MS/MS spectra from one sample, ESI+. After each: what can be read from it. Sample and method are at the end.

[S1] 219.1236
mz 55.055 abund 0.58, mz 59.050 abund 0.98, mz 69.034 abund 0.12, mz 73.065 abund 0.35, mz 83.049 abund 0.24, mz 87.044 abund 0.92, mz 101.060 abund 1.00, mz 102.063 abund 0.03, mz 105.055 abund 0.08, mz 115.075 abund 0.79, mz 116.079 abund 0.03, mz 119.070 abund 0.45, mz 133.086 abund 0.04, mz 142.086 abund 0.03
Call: Likely formula C10H18O5 ([M+H]+, ion C10H19O5+). Retention time: 145 s.
Peaks: 55.055 C4H7+; 59.050 C3H7O+; 69.034 C4H5O+; 73.065 C4H9O+; 83.049 C5H7O+; 87.044 C4H7O2+; 101.060 C5H9O2+; 105.055 C4H9O3+; 115.075 C6H11O2+; 119.070 C5H11O3+; 133.086 C6H13O3+
Ranked candidates for C10H18O5 [M+H]+: 3-(3-hydroxypentanoyloxy)pentanoic acid, CCC(O)CC(=O)OC(CC)CC(=O)O (0.04); methyl 3-(3-hydroxybutanoyloxy)pentanoate, CCC(CC(=O)OC)OC(=O)CC(C)O (0.04); 3-(3-hydroxyhexanoyloxy)butanoic acid, CCCC(O)CC(=O)OC(C)CC(=O)O (0.04); something else (0.88)

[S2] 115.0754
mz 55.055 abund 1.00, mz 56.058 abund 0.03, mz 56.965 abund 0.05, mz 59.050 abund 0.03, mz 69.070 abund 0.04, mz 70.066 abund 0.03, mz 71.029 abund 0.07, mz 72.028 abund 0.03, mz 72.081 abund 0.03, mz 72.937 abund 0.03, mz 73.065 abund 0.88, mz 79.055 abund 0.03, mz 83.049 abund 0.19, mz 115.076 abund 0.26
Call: The ion is C6H11O2+. Retention time: 146 s.
Peaks: 55.055 C4H7+; 73.065 C4H9O+; 83.049 C5H7O+; 115.076 C6H11O2+ precursor

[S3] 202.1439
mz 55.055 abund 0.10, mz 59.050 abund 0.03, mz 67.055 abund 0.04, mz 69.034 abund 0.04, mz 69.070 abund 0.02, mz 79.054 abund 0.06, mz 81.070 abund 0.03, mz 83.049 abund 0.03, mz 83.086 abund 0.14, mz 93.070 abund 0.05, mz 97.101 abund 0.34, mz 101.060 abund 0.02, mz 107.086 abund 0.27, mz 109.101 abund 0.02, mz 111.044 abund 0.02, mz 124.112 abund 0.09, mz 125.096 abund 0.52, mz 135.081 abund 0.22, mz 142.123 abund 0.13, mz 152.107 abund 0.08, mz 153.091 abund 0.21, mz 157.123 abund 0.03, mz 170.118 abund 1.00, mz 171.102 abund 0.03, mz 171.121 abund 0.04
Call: Likely formula C10H19NO3 ([M+H]+, ion C10H20NO3+). Likely class: Fatty Acyls. Retention time: 147 s.
Peaks: 55.055 C4H7+; 67.055 C5H7+; 79.054 C6H7+; 83.086 C6H11+; 93.070 C7H9+; 97.101 C7H13+; 107.086 C8H11+; 124.112 C8H14N+; 125.096 C8H13O+; 135.081 C9H11O+; 142.123 C8H16NO+; 152.107 C9H14NO+; 153.091 C9H13O2+; 170.118 C9H16NO2+
Ranked candidates for C10H19NO3 [M+H]+: methyl 9-amino-9-oxononanoate, COC(=O)CCCCCCCC(N)=O (0.42); 10-amino-10-oxodecanoic acid, NC(=O)CCCCCCCCC(=O)O (0.03); 8-amino-3,6-dimethyl-8-oxooctanoic acid, CC(CCC(C)CC(=O)O)CC(N)=O (0.03); something else (0.52)

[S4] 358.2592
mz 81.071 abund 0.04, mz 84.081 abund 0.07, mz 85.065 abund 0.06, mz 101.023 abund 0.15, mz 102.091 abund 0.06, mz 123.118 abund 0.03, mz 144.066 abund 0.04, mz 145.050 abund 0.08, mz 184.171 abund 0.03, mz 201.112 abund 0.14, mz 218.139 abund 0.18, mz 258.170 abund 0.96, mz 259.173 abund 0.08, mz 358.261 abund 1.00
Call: Likely formula C19H35NO5 ([M+H]+, ion C19H36NO5+). Retention time: 148 s.
Peaks: 81.071 C6H9+; 84.081 C5H10N+; 85.065 C5H9O+; 101.023 C4H5O3+; 102.091 C5H12NO+; 144.066 C6H10NO3+; 145.050 C6H9O4+; 201.112 C10H17O4+; 218.139 C10H20NO4+; 258.170 C13H24NO4+; 358.261 C19H36NO5+ precursor
Ranked candidates for C19H35NO5 [M+H]+: CCCCOC(=O)CCC(=O)OCCN1C(C)(C)CC(O)CC1(C)C (in silico) (0.20); CC(C)COC(=O)CCC(=O)OCCN1C(C)(C)CC(O)CC1(C)C (in silico) (0.03); something else (0.77)

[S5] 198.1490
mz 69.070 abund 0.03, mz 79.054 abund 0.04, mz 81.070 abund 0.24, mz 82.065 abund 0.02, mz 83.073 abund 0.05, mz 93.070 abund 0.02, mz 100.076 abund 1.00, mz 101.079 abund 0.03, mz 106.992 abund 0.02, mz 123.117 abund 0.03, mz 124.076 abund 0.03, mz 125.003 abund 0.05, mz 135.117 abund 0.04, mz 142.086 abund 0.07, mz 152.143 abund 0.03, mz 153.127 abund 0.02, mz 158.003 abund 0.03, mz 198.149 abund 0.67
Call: The ion is C11H20NO2+. Retention time: 150 s.
Peaks: 81.070 C6H9+; 100.076 C5H10NO+; 135.117 C10H15+; 142.086 C7H12NO2+; 198.149 C11H20NO2+ precursor

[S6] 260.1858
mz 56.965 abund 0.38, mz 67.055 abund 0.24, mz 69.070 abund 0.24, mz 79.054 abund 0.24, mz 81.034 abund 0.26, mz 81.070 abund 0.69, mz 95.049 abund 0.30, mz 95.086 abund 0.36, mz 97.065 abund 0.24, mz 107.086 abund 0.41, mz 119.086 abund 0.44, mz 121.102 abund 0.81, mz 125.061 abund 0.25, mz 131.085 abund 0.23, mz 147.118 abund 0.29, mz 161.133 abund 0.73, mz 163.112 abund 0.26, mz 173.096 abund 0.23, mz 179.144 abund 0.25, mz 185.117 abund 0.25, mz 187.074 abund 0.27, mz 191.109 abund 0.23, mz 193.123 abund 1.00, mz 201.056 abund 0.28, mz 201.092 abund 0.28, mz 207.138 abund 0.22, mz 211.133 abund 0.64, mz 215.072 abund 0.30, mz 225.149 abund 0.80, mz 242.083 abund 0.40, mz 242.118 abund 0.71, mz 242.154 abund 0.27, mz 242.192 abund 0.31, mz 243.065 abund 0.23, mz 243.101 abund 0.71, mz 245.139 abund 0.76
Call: The ion is C13H26NO4+. Retention time: 154 s.
Peaks: 67.055 C5H7+; 69.070 C5H9+; 79.054 C6H7+; 81.034 C5H5O+; 81.070 C6H9+; 95.049 C6H7O+; 95.086 C7H11+; 97.065 C6H9O+; 107.086 C8H11+; 119.086 C9H11+; 121.102 C9H13+; 125.061 C7H9O2+; 131.085 C10H11+; 147.118 C11H15+; 161.133 C12H17+; 163.112 C11H15O+; 179.144 C12H19O+; 185.117 C10H17O3+; 193.123 C12H17O2+; 207.138 C13H19O2+; 211.133 C12H19O3+; 225.149 C13H21O3+

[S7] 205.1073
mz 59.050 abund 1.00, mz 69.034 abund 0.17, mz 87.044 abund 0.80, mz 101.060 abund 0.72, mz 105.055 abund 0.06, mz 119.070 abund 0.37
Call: Likely formula C9H16O5 ([M+H]+, ion C9H17O5+). Retention time: 155 s.
Peaks: 59.050 C3H7O+; 69.034 C4H5O+; 87.044 C4H7O2+; 101.060 C5H9O2+; 105.055 C4H9O3+; 119.070 C5H11O3+
Ranked candidates for C9H16O5 [M+H]+: [(2R)-4-methoxy-4-oxobutan-2-yl] (3R)-3-hydroxybutanoate, COC(=O)CC(C)OC(=O)CC(C)O (in silico) (0.11); something else (0.89)

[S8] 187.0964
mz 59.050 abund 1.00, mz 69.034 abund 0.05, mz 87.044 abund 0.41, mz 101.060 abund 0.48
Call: The ion is C9H15O4+. Retention time: 157 s.
Peaks: 59.050 C3H7O+; 69.034 C4H5O+; 87.044 C4H7O2+; 101.060 C5H9O2+

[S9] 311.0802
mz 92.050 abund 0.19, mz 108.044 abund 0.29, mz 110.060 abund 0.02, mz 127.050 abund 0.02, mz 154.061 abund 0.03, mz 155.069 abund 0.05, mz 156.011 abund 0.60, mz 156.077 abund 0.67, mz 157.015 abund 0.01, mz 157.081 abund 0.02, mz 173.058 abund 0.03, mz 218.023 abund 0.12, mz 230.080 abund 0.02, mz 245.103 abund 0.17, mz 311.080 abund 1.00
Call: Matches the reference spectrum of Sulfadimethoxine. Formula C12H14N4O4S, ion [M+H]+, structure COc1cc(NS(=O)(=O)c2ccc(N)cc2)nc(OC)n1. The isomer Sulfadoxine (COc1ncnc(NS(=O)(=O)c2ccc(N)cc2)c1OC) fits about as well. Belongs to Benzenoids > Benzene and substituted derivatives. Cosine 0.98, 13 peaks. Retention time: 157 s.
Peaks: 92.050 C6H6N+; 108.044 C6H6NO+; 110.060 C6H8NO+; 127.050 C5H7N2O2+; 154.061 C6H8N3O2+; 156.011 C6H6NO2S+; 156.077 C6H10N3O2+; 218.023 C6H8N3O4S+; 245.103 C12H13N4O2+; 311.080 C12H15N4O4S+ precursor

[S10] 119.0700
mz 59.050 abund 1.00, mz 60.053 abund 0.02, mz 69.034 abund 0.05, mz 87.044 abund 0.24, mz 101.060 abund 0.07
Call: The ion is C5H11O3+. Retention time: 159 s.
Peaks: 59.050 C3H7O+; 69.034 C4H5O+; 87.044 C4H7O2+; 101.060 C5H9O2+

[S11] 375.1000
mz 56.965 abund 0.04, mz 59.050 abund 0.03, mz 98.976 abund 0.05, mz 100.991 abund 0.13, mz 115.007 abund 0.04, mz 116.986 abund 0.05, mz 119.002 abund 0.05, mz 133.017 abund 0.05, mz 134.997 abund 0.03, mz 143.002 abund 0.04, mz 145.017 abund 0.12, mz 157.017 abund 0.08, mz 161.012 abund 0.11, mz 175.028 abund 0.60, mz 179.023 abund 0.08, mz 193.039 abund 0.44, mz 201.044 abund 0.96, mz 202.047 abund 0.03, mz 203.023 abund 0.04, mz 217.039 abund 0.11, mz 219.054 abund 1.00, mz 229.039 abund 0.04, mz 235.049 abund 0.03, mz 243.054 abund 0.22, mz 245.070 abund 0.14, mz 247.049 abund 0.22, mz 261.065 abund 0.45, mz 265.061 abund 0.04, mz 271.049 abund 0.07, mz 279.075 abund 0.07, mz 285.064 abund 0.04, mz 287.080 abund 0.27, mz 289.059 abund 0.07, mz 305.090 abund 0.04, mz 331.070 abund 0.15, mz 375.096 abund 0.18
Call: Unknown. Retention time: 161 s.

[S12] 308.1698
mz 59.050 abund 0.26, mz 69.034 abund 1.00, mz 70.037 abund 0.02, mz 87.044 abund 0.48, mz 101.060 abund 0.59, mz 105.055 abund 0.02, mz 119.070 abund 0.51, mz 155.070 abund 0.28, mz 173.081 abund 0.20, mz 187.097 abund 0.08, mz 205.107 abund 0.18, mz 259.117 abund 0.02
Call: Likely formula C13H22O7 ([M+NH4]+, ion C13H26NO7+). Likely class: Carboxylic acids and derivatives. Retention time: 162 s.
Peaks: 59.050 C3H7O+; 69.034 C4H5O+; 87.044 C4H7O2+; 101.060 C5H9O2+; 119.070 C5H11O3+; 155.070 C8H11O3+; 173.081 C8H13O4+; 187.097 C9H15O4+; 205.107 C9H17O5+
Ranked candidates for C13H22O7 [M+NH4]+: COC(=O)CC(C)OC(=O)CC(C)OC(=O)CC(C)O (0.46); something else (0.54)

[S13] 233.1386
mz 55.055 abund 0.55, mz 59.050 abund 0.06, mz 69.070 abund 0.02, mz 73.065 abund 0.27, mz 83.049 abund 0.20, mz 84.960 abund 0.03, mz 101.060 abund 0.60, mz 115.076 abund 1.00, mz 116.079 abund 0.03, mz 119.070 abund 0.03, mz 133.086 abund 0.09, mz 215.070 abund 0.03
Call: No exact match. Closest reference: Ethylene glycol diglycidyl ether, C(COCC1CO1)OCC1CO1 ([M+H]+ 175.0965), shifted by +58.0419 (+C3H6O). 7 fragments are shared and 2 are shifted. So [M+H]+ of C11H20O5. The link is tentative. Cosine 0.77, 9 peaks. Retention time: 168 s.
Peaks: 55.055 C4H7+; 59.050 C3H7O+; 73.065 C4H9O+; 83.049 C5H7O+; 101.060 C5H9O2+; 115.076 C6H11O2+; 119.070 C5H11O3+; 133.086 C6H13O3+

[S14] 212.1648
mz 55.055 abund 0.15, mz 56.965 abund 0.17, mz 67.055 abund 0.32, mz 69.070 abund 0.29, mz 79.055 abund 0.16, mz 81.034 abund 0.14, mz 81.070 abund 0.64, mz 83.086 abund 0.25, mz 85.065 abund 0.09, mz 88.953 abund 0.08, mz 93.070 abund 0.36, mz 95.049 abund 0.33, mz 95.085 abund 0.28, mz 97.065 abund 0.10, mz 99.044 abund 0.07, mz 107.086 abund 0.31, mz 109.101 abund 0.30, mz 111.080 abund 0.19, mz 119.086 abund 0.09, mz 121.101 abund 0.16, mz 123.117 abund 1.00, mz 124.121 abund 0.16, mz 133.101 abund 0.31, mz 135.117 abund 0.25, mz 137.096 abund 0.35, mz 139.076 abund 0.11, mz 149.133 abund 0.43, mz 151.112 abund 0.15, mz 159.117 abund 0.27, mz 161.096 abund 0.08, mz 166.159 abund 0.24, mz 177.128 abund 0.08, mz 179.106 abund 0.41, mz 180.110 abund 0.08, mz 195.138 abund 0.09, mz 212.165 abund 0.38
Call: The ion is C12H22NO2+. Retention time: 168 s.
Peaks: 55.055 C4H7+; 67.055 C5H7+; 69.070 C5H9+; 79.055 C6H7+; 81.034 C5H5O+; 81.070 C6H9+; 83.086 C6H11+; 85.065 C5H9O+; 93.070 C7H9+; 95.049 C6H7O+; 95.085 C7H11+; 97.065 C6H9O+; 99.044 C5H7O2+; 107.086 C8H11+; 109.101 C8H13+; 111.080 C7H11O+; 119.086 C9H11+; 121.101 C9H13+; 123.117 C9H15+; 133.101 C10H13+; 135.117 C10H15+; 137.096 C9H13O+; 139.076 C8H11O2+; 149.133 C11H17+; 151.112 C10H15O+; 159.117 C12H15+; 166.159 C11H20N+; 177.128 C12H17O+; 195.138 C12H19O2+; 212.165 C12H22NO2+ precursor

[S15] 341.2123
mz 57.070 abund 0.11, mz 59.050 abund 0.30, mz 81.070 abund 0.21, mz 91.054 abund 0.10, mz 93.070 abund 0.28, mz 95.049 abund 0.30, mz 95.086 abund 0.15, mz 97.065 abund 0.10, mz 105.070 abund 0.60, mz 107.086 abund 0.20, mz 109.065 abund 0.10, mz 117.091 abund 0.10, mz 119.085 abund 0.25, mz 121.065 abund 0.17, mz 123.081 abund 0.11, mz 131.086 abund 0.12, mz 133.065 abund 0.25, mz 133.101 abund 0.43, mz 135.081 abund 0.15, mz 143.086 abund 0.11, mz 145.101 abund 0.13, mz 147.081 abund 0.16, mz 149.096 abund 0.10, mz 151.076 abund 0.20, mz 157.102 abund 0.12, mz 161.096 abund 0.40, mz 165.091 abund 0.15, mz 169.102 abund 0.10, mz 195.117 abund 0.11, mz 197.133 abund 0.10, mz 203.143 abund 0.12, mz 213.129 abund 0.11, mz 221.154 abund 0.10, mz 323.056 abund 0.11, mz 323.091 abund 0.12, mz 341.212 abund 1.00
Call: The ion is C22H29O3+. Retention time: 168 s.
Peaks: 57.070 C4H9+; 59.050 C3H7O+; 81.070 C6H9+; 91.054 C7H7+; 93.070 C7H9+; 95.049 C6H7O+; 95.086 C7H11+; 97.065 C6H9O+; 105.070 C8H9+; 107.086 C8H11+; 109.065 C7H9O+; 117.091 C6H13O2+; 119.085 C9H11+; 121.065 C8H9O+; 123.081 C8H11O+; 131.086 C10H11+; 133.065 C9H9O+; 133.101 C10H13+; 135.081 C9H11O+; 143.086 C11H11+; 145.101 C11H13+; 147.081 C10H11O+; 149.096 C10H13O+; 151.076 C9H11O2+; 157.102 C12H13+; 161.096 C11H13O+; 165.091 C10H13O2+; 169.102 C13H13+; 195.117 C15H15+; 197.133 C15H17+; 203.143 C14H19O+; 213.129 C15H17O+; 221.154 C14H21O2+; 341.212 C22H29O3+ precursor

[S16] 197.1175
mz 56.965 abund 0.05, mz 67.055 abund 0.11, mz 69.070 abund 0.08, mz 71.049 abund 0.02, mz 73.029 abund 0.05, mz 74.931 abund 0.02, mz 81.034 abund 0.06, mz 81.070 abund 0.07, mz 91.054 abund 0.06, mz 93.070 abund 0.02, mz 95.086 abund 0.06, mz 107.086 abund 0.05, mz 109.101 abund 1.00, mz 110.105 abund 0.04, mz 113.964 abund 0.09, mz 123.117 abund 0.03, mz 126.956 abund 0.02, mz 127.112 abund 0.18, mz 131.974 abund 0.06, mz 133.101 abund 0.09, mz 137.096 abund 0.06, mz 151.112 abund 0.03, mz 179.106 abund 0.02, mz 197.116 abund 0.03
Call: The ion is C11H17O3+. Retention time: 169 s.
Peaks: 67.055 C5H7+; 69.070 C5H9+; 73.029 C3H5O2+; 81.034 C5H5O+; 81.070 C6H9+; 91.054 C7H7+; 95.086 C7H11+; 107.086 C8H11+; 109.101 C8H13+; 127.112 C8H15O+; 133.101 C10H13+; 137.096 C9H13O+; 197.116 C11H17O3+ precursor

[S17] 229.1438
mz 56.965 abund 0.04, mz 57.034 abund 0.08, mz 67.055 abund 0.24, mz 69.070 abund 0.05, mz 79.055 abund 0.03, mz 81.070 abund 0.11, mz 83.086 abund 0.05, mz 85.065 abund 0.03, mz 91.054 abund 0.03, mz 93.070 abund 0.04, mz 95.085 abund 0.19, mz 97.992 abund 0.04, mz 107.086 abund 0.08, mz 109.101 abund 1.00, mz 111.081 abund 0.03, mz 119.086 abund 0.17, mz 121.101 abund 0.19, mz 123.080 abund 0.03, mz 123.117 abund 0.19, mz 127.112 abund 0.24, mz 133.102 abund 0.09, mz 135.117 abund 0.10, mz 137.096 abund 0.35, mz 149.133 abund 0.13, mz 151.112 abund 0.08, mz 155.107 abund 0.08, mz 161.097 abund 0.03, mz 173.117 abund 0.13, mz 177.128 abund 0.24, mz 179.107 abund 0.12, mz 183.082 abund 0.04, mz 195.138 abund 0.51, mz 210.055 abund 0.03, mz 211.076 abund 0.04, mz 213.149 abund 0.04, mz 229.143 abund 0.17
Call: Likely formula C12H20O4 ([M+H]+, ion C12H21O4+). Retention time: 169 s.
Peaks: 57.034 C3H5O+; 67.055 C5H7+; 69.070 C5H9+; 81.070 C6H9+; 83.086 C6H11+; 95.085 C7H11+; 107.086 C8H11+; 109.101 C8H13+; 119.086 C9H11+; 121.101 C9H13+; 123.117 C9H15+; 127.112 C8H15O+; 133.102 C10H13+; 135.117 C10H15+; 137.096 C9H13O+; 149.133 C11H17+; 151.112 C10H15O+; 155.107 C9H15O2+; 173.117 C9H17O3+; 179.107 C11H15O2+; 229.143 C12H21O4+ precursor

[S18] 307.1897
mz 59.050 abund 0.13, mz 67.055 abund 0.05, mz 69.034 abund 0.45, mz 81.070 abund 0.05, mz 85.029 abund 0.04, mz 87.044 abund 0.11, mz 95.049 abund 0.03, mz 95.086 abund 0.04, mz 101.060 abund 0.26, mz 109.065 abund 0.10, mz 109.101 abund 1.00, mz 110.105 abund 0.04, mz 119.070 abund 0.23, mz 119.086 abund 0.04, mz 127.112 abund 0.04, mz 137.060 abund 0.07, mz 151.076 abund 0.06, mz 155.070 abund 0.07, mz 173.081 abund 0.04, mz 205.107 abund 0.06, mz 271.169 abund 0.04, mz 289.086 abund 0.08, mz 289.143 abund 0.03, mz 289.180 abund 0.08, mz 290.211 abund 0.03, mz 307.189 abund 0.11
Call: The ion is C18H27O4+. Retention time: 171 s.
Peaks: 59.050 C3H7O+; 67.055 C5H7+; 69.034 C4H5O+; 81.070 C6H9+; 85.029 C4H5O2+; 87.044 C4H7O2+; 101.060 C5H9O2+; 109.065 C7H9O+; 109.101 C8H13+; 119.070 C5H11O3+; 137.060 C8H9O2+; 151.076 C9H11O2+; 155.070 C8H11O3+; 173.081 C8H13O4+; 289.180 C18H25O3+; 307.189 C18H27O4+ precursor

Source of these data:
Source given for the study: environmental samples
Mass spectrometer: Q Exactive
Preparation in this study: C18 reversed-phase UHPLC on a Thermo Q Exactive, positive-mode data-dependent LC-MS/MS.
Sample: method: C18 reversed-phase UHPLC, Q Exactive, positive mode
Data set: EMP 500 Metabolomics
Accession: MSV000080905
